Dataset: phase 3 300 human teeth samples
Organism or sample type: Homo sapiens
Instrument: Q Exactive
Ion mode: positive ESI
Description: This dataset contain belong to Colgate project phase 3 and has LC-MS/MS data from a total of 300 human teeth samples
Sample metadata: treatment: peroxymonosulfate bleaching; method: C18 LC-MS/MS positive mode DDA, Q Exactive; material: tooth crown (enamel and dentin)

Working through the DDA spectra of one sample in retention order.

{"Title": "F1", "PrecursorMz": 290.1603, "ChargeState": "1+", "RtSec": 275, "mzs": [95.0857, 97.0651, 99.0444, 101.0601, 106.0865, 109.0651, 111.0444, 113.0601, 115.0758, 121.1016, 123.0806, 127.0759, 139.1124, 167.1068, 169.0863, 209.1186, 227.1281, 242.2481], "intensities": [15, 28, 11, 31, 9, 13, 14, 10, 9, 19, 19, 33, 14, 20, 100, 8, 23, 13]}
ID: Peaks explained: 169.0863 C9H13O3+, 127.0759 C7H11O2+. Ion C13H24NO6+, likely [M+NH4]+ of C13H20O6; structure open. Estimated probability 0.91.

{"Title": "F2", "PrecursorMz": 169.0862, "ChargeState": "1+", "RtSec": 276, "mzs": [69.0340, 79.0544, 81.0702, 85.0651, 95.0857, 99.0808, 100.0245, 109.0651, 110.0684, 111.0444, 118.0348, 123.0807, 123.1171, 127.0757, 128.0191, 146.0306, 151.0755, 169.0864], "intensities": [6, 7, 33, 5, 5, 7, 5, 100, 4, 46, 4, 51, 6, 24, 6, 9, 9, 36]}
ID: Assigned ions: 151.0755 C9H11O2+, 127.0757 C7H11O2+, 111.0444 C6H7O2+, 109.0651 C7H9O+, 81.0702 C6H9+, 79.0544 C6H7+. The ion is C9H13O3+. Estimated probability 1.00.

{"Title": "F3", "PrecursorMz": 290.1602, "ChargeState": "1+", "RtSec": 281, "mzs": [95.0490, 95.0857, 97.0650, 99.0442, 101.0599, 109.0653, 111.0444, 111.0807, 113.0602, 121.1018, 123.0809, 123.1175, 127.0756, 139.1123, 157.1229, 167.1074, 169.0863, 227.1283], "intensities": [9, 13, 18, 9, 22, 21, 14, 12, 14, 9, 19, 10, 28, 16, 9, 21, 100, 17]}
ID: Fragment formulas: 169.0863 C9H13O3+, 167.1074 C10H15O2+, 127.0756 C7H11O2+, 101.0599 C5H9O2+. The ion is C13H24NO6+. Estimated probability 0.99.

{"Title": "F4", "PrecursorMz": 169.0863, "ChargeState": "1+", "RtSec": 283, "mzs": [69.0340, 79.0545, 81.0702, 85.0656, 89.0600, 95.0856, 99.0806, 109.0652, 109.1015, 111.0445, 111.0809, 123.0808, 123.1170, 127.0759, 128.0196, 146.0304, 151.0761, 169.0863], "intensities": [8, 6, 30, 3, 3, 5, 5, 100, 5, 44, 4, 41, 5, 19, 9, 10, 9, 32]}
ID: Assigned ions: 111.0445 C6H7O2+, 109.0652 C7H9O+, 81.0702 C6H9+. The ion is C9H13O3+. Estimated probability 1.00.

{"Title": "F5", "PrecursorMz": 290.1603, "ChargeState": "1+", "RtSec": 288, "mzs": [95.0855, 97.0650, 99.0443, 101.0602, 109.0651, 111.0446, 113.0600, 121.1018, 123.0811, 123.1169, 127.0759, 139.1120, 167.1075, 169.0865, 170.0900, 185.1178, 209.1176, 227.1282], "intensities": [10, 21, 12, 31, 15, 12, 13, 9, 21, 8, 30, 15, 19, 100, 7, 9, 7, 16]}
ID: Peaks explained: 169.0865 C9H13O3+, 127.0759 C7H11O2+, 101.0602 C5H9O2+, 97.0650 C6H9O+. Ion C13H24NO6+, likely [M+NH4]+ of C13H20O6; structure open. Estimated probability 0.93.

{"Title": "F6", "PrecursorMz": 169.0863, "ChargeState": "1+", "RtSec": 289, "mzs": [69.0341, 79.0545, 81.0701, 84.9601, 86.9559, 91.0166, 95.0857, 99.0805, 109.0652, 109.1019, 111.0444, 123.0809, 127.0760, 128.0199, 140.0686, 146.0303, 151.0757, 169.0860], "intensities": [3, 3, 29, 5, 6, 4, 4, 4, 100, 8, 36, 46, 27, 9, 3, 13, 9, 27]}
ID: The ion is C9H13O3+. Estimated probability 1.00.

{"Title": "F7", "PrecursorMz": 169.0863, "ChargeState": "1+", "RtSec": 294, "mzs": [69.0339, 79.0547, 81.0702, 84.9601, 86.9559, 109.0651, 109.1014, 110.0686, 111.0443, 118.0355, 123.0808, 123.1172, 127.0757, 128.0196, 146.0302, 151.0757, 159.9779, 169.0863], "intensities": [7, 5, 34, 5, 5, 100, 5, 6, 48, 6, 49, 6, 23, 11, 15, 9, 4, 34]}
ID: Assigned ions: 111.0443 C6H7O2+, 109.0651 C7H9O+. The ion is C9H13O3+. Estimated probability 1.00.

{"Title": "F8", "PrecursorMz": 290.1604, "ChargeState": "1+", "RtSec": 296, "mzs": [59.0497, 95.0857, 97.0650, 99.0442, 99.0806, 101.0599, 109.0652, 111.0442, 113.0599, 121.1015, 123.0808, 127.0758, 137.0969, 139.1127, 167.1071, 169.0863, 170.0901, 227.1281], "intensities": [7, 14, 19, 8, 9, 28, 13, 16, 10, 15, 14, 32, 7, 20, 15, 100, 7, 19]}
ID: Peaks explained: 169.0863 C9H13O3+, 127.0758 C7H11O2+. Ion C13H24NO6+, likely [M+NH4]+ of C13H20O6; structure open. Estimated probability 0.93.

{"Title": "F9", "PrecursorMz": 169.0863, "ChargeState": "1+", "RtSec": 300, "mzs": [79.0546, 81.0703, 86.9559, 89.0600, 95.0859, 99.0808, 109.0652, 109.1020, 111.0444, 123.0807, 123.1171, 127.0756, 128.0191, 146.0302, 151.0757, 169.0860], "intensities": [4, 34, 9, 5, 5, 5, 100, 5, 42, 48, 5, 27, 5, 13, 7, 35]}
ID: Main product ions: 111.0444 C6H7O2+, 109.0652 C7H9O+. The ion is C9H13O3+. Estimated probability 1.00.

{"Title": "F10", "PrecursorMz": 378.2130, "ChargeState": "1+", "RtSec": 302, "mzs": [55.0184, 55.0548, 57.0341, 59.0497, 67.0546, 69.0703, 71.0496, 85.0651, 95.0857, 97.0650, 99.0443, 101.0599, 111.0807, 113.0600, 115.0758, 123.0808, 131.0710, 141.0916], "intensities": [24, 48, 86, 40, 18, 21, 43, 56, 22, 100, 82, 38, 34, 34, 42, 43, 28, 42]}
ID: Peaks explained: 99.0443 C5H7O2+, 97.0650 C6H9O+, 85.0651 C5H9O+, 71.0496 C4H7O+, 57.0341 C3H5O+, 55.0548 C4H7+. The ion is C17H32NO8+. Estimated probability 0.91.
Structure candidates for C17H28O8 [M+NH4]+, most likely first: C(OCC(COCC1CO1)(COCC1CO1)COCC1CO1)C1CO1: 23%; none of these: 77%

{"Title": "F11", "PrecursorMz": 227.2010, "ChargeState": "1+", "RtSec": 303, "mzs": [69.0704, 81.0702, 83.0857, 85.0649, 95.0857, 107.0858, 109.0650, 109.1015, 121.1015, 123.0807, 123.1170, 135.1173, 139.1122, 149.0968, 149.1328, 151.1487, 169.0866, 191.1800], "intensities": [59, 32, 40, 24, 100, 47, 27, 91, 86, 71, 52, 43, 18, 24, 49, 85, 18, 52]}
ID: Fragments: 151.1487 C11H19+, 123.1170 C9H15+, 121.1015 C9H13+, 109.1015 C8H13+, 95.0857 C7H11+, 69.0704 C5H9+. The ion is C14H27O2+. Estimated probability 1.00.

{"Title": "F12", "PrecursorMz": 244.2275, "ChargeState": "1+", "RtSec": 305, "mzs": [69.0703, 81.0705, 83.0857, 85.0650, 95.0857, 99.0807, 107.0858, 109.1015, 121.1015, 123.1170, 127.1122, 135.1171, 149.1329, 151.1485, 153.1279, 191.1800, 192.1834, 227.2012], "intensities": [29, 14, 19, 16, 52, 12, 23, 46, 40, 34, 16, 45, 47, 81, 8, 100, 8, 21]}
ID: Fragments: 191.1800 C14H23+, 151.1485 C11H19+, 149.1329 C11H17+, 121.1015 C9H13+, 109.1015 C8H13+, 95.0857 C7H11+. The ion is C14H30NO2+. Estimated probability 1.00.

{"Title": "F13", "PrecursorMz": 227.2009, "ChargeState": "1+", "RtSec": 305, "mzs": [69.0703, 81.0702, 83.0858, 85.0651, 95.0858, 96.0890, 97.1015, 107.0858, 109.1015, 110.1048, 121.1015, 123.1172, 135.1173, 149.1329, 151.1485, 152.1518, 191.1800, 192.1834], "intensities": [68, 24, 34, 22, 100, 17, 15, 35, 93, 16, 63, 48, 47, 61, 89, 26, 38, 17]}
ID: Fragment formulas: 151.1485 C11H19+, 109.1015 C8H13+, 95.0858 C7H11+. Ion C14H27O2+, likely [M+H]+ of C14H26O2; structure open. Estimated probability 0.94.

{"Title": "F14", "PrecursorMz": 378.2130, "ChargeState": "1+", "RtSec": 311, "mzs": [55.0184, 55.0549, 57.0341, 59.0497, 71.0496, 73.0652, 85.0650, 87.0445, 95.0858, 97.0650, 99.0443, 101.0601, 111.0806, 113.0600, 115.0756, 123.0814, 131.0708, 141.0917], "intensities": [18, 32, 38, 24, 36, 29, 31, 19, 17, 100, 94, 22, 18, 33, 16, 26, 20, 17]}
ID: Peaks explained: 99.0443 C5H7O2+, 97.0650 C6H9O+, 57.0341 C3H5O+. The ion is C17H32NO8+. Estimated probability 0.91.
Structure candidates for C17H28O8 [M+NH4]+, most likely first: C(OCC(COCC1CO1)(COCC1CO1)COCC1CO1)C1CO1: 23%; none of these: 77%

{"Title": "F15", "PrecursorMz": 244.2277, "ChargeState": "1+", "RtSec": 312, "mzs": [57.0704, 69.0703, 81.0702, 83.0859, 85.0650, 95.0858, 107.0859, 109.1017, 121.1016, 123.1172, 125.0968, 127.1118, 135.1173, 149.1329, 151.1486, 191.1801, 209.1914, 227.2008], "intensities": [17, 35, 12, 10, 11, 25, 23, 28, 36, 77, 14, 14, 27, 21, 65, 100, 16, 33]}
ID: Fragment formulas: 191.1801 C14H23+, 123.1172 C9H15+. The ion is C14H30NO2+. Estimated probability 1.00.

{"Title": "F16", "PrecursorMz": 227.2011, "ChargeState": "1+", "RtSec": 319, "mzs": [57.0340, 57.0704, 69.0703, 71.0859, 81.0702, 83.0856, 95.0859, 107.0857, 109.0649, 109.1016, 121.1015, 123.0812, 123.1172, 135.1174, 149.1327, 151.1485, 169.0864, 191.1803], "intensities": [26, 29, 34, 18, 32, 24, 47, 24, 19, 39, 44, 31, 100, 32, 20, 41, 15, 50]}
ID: Peaks explained: 191.1803 C14H23+, 123.1172 C9H15+. Ion C14H27O2+, likely [M+H]+ of C14H26O2; structure open. Estimated probability 0.97.

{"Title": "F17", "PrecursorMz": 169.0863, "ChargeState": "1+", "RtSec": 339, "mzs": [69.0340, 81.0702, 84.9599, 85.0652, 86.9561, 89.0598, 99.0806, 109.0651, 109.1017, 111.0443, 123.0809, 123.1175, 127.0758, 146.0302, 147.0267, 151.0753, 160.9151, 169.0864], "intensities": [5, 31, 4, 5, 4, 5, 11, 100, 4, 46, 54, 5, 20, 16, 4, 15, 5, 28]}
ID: Peaks explained: 151.0753 C9H11O2+, 127.0758 C7H11O2+, 111.0443 C6H7O2+, 109.0651 C7H9O+, 99.0806 C6H11O+, 81.0702 C6H9+. Ion C9H13O3+, likely [M+H]+ of C9H12O3; structure open. Estimated probability 0.81.
Structure candidates for C9H12O3 [M+H]+, most likely first: 3,5-dimethyl-5-(2-oxopropyl)furan-2-one, CC(=O)CC1(C)C=C(C)C(=O)O1: 10%; 3-methyl-2-(3-oxobutyl)-2H-furan-5-one, CC(=O)CCC1OC(=O)C=C1C: 8%; CC(=O)CC1(C)OC(C)=CC1=O (in silico): 4%; none of these: 78%

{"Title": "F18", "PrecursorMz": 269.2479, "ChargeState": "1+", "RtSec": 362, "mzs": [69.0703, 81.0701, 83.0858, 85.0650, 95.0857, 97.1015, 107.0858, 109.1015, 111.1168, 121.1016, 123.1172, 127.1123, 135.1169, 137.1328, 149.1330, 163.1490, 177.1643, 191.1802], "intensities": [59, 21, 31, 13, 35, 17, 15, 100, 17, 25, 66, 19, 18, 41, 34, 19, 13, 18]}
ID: Fragments: 123.1172 C9H15+, 109.1015 C8H13+. Ion C17H33O2+, likely [M+H]+ of C17H32O2; structure open. Estimated probability 0.86.
Structure candidates for C17H32O2 [M+H]+, most likely first: CC(O)CC1C(C)(O)CCC2C(C)(C)CCCC21C: 16%; none of these: 84%

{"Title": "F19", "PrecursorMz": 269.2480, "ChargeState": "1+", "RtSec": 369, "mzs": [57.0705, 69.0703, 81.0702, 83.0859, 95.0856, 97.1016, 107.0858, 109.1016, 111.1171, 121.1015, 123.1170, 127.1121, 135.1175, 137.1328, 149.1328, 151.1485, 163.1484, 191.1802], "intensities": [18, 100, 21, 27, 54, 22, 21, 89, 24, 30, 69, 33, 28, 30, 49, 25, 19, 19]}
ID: Fragment formulas: 127.1121 C8H15O+, 123.1170 C9H15+, 121.1015 C9H13+, 109.1016 C8H13+, 95.0856 C7H11+, 69.0703 C5H9+. The ion is C17H33O2+. Estimated probability 1.00.

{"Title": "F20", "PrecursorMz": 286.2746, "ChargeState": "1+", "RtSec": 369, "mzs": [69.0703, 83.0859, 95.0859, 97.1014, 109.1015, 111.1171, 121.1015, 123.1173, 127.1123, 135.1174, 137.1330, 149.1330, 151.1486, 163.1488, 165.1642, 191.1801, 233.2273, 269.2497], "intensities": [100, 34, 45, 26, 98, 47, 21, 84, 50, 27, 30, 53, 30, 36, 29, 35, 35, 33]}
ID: Fragments: 109.1015 C8H13+, 69.0703 C5H9+. Ion C17H36NO2+, likely [M+NH4]+ of C17H32O2; structure open. Estimated probability 0.96.

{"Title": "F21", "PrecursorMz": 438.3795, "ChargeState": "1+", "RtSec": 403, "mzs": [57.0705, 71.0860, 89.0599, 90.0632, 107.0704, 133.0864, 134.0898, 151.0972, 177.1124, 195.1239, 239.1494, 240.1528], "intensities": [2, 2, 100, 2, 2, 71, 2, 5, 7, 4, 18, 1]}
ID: Peaks explained: 239.1494 C10H23O6+, 151.0972 C6H15O4+. Ion C23H52NO6+, likely [M+NH4]+ of C23H48O6; structure open. Class: Organooxygen compounds. Estimated probability 0.90.
Structure candidates for C23H48O6 [M+NH4]+, most likely first: 2-[2-[2-[2-(2-tridecoxyethoxy)ethoxy]ethoxy]ethoxy]ethanol, CCCCCCCCCCCCCOCCOCCOCCOCCOCCO: 13%; CCCCCCCCCCCC(C)OCCOCCOCCOCCOCCO (in silico): 8%; CCCCCCCC(CCCCC)OCCOCCOCCOCCOCCO: 3%; none of these: 76%

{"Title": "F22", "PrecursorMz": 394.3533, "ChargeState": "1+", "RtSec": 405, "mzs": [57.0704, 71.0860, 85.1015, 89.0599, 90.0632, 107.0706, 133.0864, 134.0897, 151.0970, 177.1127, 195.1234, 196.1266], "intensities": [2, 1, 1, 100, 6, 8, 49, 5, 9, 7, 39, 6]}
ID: Fragment formulas: 195.1234 C8H19O5+, 151.0970 C6H15O4+. Ion C21H48NO5+, likely [M+NH4]+ of C21H44O5; structure open. Class: Organooxygen compounds. Estimated probability 0.98.
Structure candidates for C21H44O5 [M+NH4]+, most likely first: 2-[2-[2-(2-tridecoxyethoxy)ethoxy]ethoxy]ethanol, CCCCCCCCCCCCCOCCOCCOCCOCCO: 13%; 2-[2-[2-(2-tridecan-7-yloxyethoxy)ethoxy]ethoxy]ethanol, CCCCCCC(CCCCCC)OCCOCCOCCOCCO: 6%; CCCCCCCCCCCC(C)OCCOCCOCCOCCO (in silico): 4%; none of these: 77%

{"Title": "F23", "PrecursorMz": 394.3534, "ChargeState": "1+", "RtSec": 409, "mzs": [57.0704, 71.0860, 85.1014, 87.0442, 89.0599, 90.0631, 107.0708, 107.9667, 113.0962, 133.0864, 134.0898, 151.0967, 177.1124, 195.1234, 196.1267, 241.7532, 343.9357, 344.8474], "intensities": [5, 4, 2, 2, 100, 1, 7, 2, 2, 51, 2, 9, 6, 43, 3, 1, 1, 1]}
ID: Assigned ions: 195.1234 C8H19O5+, 151.0967 C6H15O4+. Ion C21H48NO5+, likely [M+NH4]+ of C21H44O5; structure open. Class: Organooxygen compounds. Estimated probability 0.98.
Structure candidates for C21H44O5 [M+NH4]+, most likely first: 2-[2-[2-(2-tridecoxyethoxy)ethoxy]ethoxy]ethanol, CCCCCCCCCCCCCOCCOCCOCCOCCO: 13%; 2-[2-[2-(2-tridecan-7-yloxyethoxy)ethoxy]ethoxy]ethanol, CCCCCCC(CCCCCC)OCCOCCOCCOCCO: 6%; CCCCCCCCCCCC(C)OCCOCCOCCOCCO (in silico): 4%; none of these: 77%

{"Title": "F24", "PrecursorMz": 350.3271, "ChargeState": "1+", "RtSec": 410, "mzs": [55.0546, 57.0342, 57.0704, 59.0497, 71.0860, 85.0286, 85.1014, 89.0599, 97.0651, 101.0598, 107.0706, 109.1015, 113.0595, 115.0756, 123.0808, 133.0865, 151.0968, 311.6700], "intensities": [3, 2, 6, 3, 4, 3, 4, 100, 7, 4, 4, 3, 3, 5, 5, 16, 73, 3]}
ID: Assigned ions: 151.0968 C6H15O4+, 115.0756 C6H11O2+, 107.0706 C4H11O3+, 101.0598 C5H9O2+, 97.0651 C6H9O+, 57.0704 C4H9+. Ion C19H44NO4+, likely [M+NH4]+ of C19H40O4; structure open. Class: Organooxygen compounds. Estimated probability 0.92.
Structure candidates for C19H40O4 [M+NH4]+, most likely first: 2-[2-(2-tridecoxyethoxy)ethoxy]ethanol, CCCCCCCCCCCCCOCCOCCOCCO: 50%; 2-[2-(2-tridecan-2-yloxyethoxy)ethoxy]ethanol, CCCCCCCCCCCC(C)OCCOCCOCCO: 9%; none of these: 41%

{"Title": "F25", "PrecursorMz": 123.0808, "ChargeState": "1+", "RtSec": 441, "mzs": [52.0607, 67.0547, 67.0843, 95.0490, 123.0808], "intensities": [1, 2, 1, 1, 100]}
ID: Main product ions: 95.0490 C6H7O+, 67.0547 C5H7+. The ion is C8H11O+. Estimated probability 0.98.
Structure candidates for C8H10O [M+H]+, most likely first: 2-but-2-en-2-ylfuran, CC=C(C)c1ccco1: 9%; 4,5,6,7-tetrahydrocyclopenta[b]pyran, C1=COC2=C(C1)CCC2: 5%; 1-cyclopent-2-en-1-ylprop-2-en-1-one, C=CC(=O)C1C=CCC1: 4%; none of these: 82%

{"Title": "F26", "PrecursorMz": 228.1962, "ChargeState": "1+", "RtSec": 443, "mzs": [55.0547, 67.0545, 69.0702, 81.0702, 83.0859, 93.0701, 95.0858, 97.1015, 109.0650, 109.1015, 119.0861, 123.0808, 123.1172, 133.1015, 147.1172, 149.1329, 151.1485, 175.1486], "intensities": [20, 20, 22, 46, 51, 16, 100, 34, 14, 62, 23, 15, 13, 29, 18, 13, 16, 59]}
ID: Fragments: 175.1486 C13H19+, 109.1015 C8H13+, 97.1015 C7H13+, 95.0858 C7H11+, 83.0859 C6H11+, 81.0702 C6H9+. The ion is C13H26NO2+. Class: Fatty Acyls. Estimated probability 1.00.

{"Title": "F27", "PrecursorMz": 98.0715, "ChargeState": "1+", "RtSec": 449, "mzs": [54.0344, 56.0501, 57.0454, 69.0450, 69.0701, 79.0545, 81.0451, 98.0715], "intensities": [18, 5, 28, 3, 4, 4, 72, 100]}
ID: Assigned ions: 81.0451 C4H5N2+, 69.0450 C3H5N2+, 57.0454 C2H5N2+, 56.0501 C3H6N+, 54.0344 C3H4N+. The ion is C4H8N3+. Estimated probability 1.00.

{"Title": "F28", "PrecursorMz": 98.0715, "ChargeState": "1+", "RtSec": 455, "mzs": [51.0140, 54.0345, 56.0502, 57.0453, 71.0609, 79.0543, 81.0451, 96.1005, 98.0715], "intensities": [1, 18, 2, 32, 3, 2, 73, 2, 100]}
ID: Assigned ions: 81.0451 C4H5N2+, 57.0453 C2H5N2+. The ion is C4H8N3+. Estimated probability 1.00.

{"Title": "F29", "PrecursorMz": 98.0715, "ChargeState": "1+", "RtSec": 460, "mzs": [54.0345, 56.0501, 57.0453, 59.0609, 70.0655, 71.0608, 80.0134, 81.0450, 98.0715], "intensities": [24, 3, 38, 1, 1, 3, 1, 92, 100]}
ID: Main product ions: 81.0450 C4H5N2+, 57.0453 C2H5N2+, 54.0345 C3H4N+. The ion is C4H8N3+. Estimated probability 1.00.
